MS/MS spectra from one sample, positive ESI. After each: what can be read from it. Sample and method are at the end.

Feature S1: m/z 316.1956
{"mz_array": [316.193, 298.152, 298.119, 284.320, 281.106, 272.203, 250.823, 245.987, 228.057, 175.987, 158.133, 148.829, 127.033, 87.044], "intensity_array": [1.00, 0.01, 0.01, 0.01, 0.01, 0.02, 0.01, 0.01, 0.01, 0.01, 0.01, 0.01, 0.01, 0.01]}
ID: Unassigned. Elutes at 3.0 min.

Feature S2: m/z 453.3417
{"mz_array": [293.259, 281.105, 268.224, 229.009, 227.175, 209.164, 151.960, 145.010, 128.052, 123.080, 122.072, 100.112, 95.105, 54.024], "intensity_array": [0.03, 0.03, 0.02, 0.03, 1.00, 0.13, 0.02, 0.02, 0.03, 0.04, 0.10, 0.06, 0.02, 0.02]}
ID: Ion formula C24H45N4O4+; adduct and structure open. (p = 0.91). Elutes at 3.0 min.
Peak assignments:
- 227.175: C12H23N2O2+
- 209.164: C12H21N2O+
- 123.080: C8H11O+
- 122.072: C6H8N3+
- 100.112: C6H14N+

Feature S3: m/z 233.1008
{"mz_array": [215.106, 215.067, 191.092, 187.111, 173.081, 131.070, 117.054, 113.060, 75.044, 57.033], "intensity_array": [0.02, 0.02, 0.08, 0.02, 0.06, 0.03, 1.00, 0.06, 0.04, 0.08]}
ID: Ion formula C10H17O6+; adduct and structure open. (p = 1.00). Elutes at 3.1 min.
Peak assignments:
- 173.081: C8H13O4+
- 117.054: C5H9O3+
- 113.060: C6H9O2+
- 57.033: C3H5O+

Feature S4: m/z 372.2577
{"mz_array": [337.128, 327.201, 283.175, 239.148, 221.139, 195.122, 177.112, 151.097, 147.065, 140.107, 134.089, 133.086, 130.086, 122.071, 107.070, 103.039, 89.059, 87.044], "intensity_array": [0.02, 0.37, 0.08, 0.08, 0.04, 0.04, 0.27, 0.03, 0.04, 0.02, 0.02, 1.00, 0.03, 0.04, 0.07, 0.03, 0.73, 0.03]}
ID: Likely formula C16H34O8 ([M+NH4]+, ion C16H38NO8+). (p = 0.94). Elutes at 3.2 min.
Peak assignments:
- 327.201: C14H31O8+
- 283.175: C12H27O7+
- 239.148: C10H23O6+
- 177.112: C8H17O4+
- 147.065: C6H11O4+
- 133.086: C6H13O3+
- 107.070: C4H11O3+
- 89.059: C4H9O2+
Ranked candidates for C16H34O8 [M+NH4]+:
- CCOCCOCCOCCOCCOCCOCCOCCO: 0.20
- other: 0.80

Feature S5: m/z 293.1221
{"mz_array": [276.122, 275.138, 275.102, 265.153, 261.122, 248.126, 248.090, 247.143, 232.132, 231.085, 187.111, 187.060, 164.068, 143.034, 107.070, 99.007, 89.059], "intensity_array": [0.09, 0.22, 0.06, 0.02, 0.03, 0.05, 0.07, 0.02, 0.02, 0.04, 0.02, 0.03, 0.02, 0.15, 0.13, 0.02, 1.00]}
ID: Likely formula C12H20O8 ([M+H]+, ion C12H21O8+). (p = 0.96). Elutes at 3.3 min.
Peak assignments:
- 231.085: C10H15O6+
- 143.034: C6H7O4+
- 107.070: C4H11O3+
- 89.059: C4H9O2+
Ranked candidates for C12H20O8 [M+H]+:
- bis[2-(2-hydroxyethoxy)ethyl] (Z)-but-2-enedioate, O=C(C=CC(=O)OCCOCCO)OCCOCCO: 0.49
- bis(4,4-dihydroxybutyl) (Z)-but-2-enedioate, O=C(C=CC(=O)OCCCC(O)O)OCCCC(O)O: 0.04
- other: 0.47

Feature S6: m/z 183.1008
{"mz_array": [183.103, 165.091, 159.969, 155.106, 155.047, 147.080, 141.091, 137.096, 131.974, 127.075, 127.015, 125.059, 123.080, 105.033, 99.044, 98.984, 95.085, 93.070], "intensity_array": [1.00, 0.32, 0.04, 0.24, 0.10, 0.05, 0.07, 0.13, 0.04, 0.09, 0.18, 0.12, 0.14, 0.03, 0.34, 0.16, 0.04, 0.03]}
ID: Ion formula C10H15O3+; adduct and structure open. (p = 1.00). Elutes at 3.3 min.
Peak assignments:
- 183.103: precursor
- 165.091: C10H13O2+
- 155.106: C9H15O2+
- 147.080: C10H11O+
- 141.091: C8H13O2+
- 137.096: C9H13O+
- 127.075: C7H11O2+
- 125.059: C7H9O2+
- 123.080: C8H11O+
- 105.033: C7H5O+
- 99.044: C5H7O2+
- 95.085: C7H11+
- 93.070: C7H9+

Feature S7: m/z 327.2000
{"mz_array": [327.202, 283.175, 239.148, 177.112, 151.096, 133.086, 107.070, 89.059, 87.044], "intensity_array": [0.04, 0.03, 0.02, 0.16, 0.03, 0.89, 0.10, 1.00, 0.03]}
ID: Ion formula C14H31O8+; adduct and structure open. (p = 1.00). Elutes at 3.4 min.
Peak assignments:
- 327.202: precursor
- 177.112: C8H17O4+
- 133.086: C6H13O3+
- 107.070: C4H11O3+
- 89.059: C4H9O2+

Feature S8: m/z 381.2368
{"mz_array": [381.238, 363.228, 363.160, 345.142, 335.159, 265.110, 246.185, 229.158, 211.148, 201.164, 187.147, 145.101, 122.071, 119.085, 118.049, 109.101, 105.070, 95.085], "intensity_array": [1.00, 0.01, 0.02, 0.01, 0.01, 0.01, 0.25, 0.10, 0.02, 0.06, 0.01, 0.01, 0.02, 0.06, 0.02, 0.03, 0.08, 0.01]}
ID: Formula C20H32N2O5 ([M+H]+), rings plus double bonds: 6. No structure assigned. Elutes at 3.6 min.
Peak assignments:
- 381.238: precursor
- 363.228: C20H31N2O4+
- 246.185: C16H24NO+
- 229.158: C16H21O+
- 201.164: C15H21+
- 119.085: C9H11+
- 118.049: C4H8NO3+
- 109.101: C8H13+
- 105.070: C8H9+
- 95.085: C7H11+

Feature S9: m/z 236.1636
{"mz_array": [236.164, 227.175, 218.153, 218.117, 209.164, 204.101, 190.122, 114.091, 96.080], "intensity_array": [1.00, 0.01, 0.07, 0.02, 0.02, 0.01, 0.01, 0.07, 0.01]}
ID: Ion formula C14H22NO2+; adduct and structure open. (p = 0.99). Elutes at 3.7 min.
Peak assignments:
- 236.164: precursor
- 218.153: C14H20NO+
- 190.122: C12H16NO+
- 114.091: C6H12NO+
- 96.080: C6H10N+
Ranked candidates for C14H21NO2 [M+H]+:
- 2-[(2S)-2-hydroxy-2-phenylethyl]-1-methylpiperidin-3-ol, CN1CCCC(O)C1CC(O)c1ccccc1: 0.42
- 4-(3,4-dimethylphenoxy)-1-methylpiperidin-3-ol, Cc1ccc(OC2CCN(C)CC2O)cc1C: 0.06
- 2-[(2S)-2-hydroxy-2-phenylethyl]-1-methylpiperidin-4-ol, CN1CCC(O)CC1CC(O)c1ccccc1: 0.05
- other: 0.47

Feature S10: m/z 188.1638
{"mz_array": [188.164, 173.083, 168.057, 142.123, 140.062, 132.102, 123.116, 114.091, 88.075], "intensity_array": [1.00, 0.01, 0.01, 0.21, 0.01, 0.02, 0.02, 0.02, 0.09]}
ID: Likely formula C10H21NO2 ([M+H]+, ion C10H22NO2+). (p = 0.77). Elutes at 3.7 min.
Peak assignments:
- 188.164: precursor
- 142.123: C8H16NO+
- 132.102: C6H14NO2+
- 123.116: C9H15+
- 114.091: C6H12NO+
- 88.075: C4H10NO+

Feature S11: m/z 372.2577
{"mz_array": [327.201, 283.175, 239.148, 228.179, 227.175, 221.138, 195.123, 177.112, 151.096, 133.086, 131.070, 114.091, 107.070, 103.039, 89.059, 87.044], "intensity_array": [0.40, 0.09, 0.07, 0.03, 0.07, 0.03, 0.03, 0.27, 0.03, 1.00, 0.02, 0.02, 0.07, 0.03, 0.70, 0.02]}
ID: Likely formula C16H34O8 ([M+NH4]+, ion C16H38NO8+). (p = 0.94). Elutes at 3.8 min.
Peak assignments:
- 327.201: C14H31O8+
- 283.175: C12H27O7+
- 239.148: C10H23O6+
- 177.112: C8H17O4+
- 133.086: C6H13O3+
- 107.070: C4H11O3+
- 89.059: C4H9O2+
Ranked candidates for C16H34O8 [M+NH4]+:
- CCOCCOCCOCCOCCOCCOCCOCCO: 0.20
- other: 0.80

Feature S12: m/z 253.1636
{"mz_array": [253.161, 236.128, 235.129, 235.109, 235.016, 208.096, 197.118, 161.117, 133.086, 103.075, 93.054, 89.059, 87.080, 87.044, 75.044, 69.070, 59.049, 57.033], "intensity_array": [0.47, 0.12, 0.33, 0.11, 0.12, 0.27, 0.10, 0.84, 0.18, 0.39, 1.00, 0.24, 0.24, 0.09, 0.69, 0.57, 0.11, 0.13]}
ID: Likely formula C11H24O6 ([M+H]+, ion C11H25O6+). (p = 0.98). Elutes at 3.8 min.
Peak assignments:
- 253.161: precursor
- 161.117: C8H17O3+
- 133.086: C6H13O3+
- 103.075: C5H11O2+
- 93.054: C3H9O3+
- 89.059: C4H9O2+
- 87.080: C5H11O+
- 87.044: C4H7O2+
- 75.044: C3H7O2+
- 69.070: C5H9+
- 59.049: C3H7O+
- 57.033: C3H5O+

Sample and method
Source given for the study: environmental samples
Mass spectrometer: LTQ Orbitrap Elite
Extract: solid phase extraction, PPL 200 mg
Material: bulk seawater dissolved organic matter
Project: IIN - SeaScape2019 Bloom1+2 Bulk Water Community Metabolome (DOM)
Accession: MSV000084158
